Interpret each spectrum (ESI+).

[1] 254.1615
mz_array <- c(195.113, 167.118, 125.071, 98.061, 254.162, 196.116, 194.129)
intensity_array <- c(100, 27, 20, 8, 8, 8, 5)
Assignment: Composition C11H20N5O2+; not identified further. Class: Carboxylic acids and derivatives. RT 26 s.

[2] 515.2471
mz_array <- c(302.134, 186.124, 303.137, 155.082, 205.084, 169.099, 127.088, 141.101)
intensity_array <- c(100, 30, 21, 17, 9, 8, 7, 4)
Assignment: Ion C21H35N6O9+, likely [M+H]+ of C21H34N6O9; structure open. Class: Carboxylic acids and derivatives. RT 69 s.
Possible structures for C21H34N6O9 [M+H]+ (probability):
- CC(C)C(NC(=O)C(N)CC(N)=O)C(=O)N1CCCC1C(=O)NCC(=O)NC(CCC(=O)O)C(=O)O (in silico), p=21%
- not listed, p=79%

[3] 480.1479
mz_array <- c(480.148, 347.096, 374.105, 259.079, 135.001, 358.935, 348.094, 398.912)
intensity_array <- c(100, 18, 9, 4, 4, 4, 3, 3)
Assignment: Composition C20H27NNaO11+; not identified further. RT 179 s.
Possible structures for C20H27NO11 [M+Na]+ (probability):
- amygdalin, N#CC(OC1OC(COC2OC(CO)C(O)C(O)C2O)C(O)C(O)C1O)c1ccccc1, p=18%
- not listed, p=82%

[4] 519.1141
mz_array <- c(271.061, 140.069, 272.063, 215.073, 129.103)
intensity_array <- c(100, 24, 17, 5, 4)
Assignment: Composition C24H23O13+; not identified further. RT 259 s.
Possible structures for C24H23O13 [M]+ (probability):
- Pelargonidin 3-O-(6-O-malonyl-glucoside), O=C(O)CC(=O)OCC1OC(Oc2cc3c(O)cc(O)cc3[o+]c2-c2ccc(O)cc2)C(O)C(O)C1O, p=11%
- not listed, p=89%

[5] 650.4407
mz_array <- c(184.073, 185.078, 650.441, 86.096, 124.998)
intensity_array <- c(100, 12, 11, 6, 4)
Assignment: Composition C33H65NO9P+; not identified further. Class: Glycerophospholipids. RT 481 s.

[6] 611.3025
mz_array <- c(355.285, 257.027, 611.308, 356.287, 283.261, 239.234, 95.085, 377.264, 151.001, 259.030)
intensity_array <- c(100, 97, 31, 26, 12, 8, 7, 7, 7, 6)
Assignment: Fragment formulas: 355.285 C21H39O4+, 257.027 C8H10NaO8+, 151.001 C5H4NaO4+, 95.085 C7H11+. Ion C29H48NaO12+, likely [M+Na]+ of C29H48O12; structure open. Class: Carboxylic acids and derivatives. RT 543 s.
Possible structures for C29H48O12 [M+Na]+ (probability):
- CCCCCCCCCCCCCCCC(=O)OCC(COC(=O)C(OC(C)=O)C(OC(C)=O)C(=O)O)OC(C)=O (in silico), p=16%
- CCCCCCCCCCCCCCCC(=O)OC(COC(C)=O)COC(=O)C(OC(C)=O)C(OC(C)=O)C(=O)O (in silico), p=5%
- not listed, p=79%

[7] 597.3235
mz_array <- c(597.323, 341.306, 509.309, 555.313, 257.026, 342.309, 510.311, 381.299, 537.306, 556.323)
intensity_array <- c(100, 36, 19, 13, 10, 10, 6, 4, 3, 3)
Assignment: Ion C29H50NaO11+, likely [M+Na]+ of C29H50O11; structure open. Class: Carboxylic acids and derivatives. RT 553 s.
Possible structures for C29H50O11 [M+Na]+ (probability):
- CCCCCCCCCCCCCCCCCC(=O)OCC(O)COC(=O)C(OC(C)=O)C(OC(C)=O)C(=O)O, p=27%
- CCCCCCCCCCCCCCCCCC(=O)OCC(O)COC(=O)C(OC(C)=O)C(OCC=O)C(=O)O, p=10%
- CCCCCCCCCCCCCCCCCC(=O)OCC(CO)OC(=O)C(OC(C)=O)C(OC(C)=O)C(=O)O, p=6%
- not listed, p=57%

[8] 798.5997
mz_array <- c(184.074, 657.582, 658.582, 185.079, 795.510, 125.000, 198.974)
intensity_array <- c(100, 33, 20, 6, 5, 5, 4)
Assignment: Assigned ions: 657.582 C43H77O4+, 184.074 C5H15NO4P+, 125.000 C2H6O4P+. Composition C45H85NO8P+; not identified further. Class: Glycerophospholipids. RT 563 s.

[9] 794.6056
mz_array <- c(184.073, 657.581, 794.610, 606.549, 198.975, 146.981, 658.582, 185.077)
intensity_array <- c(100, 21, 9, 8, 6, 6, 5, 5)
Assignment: Lipid PC O-38:5 (C46H84NO7P, [M+H]+); chains and positions are not fixed. RT 596 s.

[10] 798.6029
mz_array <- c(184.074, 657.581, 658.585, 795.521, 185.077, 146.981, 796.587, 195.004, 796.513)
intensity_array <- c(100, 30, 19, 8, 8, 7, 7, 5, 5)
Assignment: Fragment formulas: 657.581 C43H77O4+, 184.074 C5H15NO4P+. Composition C45H85NO8P+; not identified further. Class: Glycerophospholipids. RT 599 s.

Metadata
Source given for the study: food metagenome
Instrument: maXis
This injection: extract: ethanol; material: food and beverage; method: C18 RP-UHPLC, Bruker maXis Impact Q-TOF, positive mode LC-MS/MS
Title: Global Foodomics dataset 3500
